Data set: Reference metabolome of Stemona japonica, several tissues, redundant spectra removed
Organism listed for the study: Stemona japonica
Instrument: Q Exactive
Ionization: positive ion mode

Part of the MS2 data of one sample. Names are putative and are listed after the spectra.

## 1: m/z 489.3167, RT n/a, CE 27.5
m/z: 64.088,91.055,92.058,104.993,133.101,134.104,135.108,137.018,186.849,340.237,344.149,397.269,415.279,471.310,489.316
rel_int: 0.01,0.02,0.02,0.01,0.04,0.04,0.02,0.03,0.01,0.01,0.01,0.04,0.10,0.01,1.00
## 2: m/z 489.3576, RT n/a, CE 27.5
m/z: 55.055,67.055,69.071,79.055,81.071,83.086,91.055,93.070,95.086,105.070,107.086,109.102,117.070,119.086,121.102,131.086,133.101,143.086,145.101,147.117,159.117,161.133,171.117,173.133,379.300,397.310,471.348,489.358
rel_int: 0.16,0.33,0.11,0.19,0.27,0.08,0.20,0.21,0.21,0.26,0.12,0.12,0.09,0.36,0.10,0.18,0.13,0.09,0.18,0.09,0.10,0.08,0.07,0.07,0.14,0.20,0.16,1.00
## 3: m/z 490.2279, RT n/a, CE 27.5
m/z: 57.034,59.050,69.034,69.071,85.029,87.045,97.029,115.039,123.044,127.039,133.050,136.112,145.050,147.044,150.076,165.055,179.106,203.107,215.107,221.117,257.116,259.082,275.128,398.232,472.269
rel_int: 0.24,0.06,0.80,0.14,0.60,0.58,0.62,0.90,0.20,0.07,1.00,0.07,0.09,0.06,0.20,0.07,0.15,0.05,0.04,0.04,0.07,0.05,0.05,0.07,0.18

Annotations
1 (489.3167): Unknown.
2 (489.3576): Ion formula C30H49O5+; adduct and structure open.
Peaks: m/z 489.358 C30H49O5+ precursor; m/z 471.348 C30H47O4+ loss of H2O; m/z 397.310 C27H41O2+ loss of C3H8O3; m/z 379.300 C27H39O+ loss of C3H10O4; m/z 173.133 C13H17+; m/z 171.117 C13H15+; m/z 161.133 C12H17+; m/z 159.117 C12H15+; m/z 147.117 C11H15+; m/z 145.101 C11H13+; m/z 143.086 C11H11+; m/z 133.101 C10H13+; m/z 131.086 C10H11+; m/z 121.102 C9H13+; m/z 119.086 C9H11+; m/z 117.070 C9H9+; m/z 109.102 C8H13+; m/z 107.086 C8H11+; m/z 105.070 C8H9+; m/z 95.086 C7H11+; m/z 93.070 C7H9+; m/z 91.055 C7H7+; m/z 83.086 C6H11+; m/z 81.071 C6H9+; m/z 79.055 C6H7+; m/z 69.071 C5H9+; m/z 67.055 C5H7+; m/z 55.055 C4H7+
3 (490.2279): Ion formula C22H36NO11+; adduct and structure open. Class: Organooxygen compounds.
Peaks: m/z 259.082 C11H15O7+; m/z 221.117 C13H17O3+; m/z 215.107 C14H15O2+; m/z 203.107 C13H15O2+; m/z 179.106 C11H15O2+; m/z 165.055 C9H9O3+; m/z 150.076 C5H12NO4+; m/z 147.044 C9H7O2+; m/z 145.050 C6H9O4+; m/z 133.050 C5H9O4+; m/z 127.039 C6H7O3+; m/z 123.044 C7H7O2+; m/z 115.039 C5H7O3+; m/z 97.029 C5H5O2+; m/z 87.045 C4H7O2+; m/z 85.029 C4H5O2+; m/z 69.071 C5H9+; m/z 69.034 C4H5O+; m/z 59.050 C3H7O+; m/z 57.034 C3H5O+
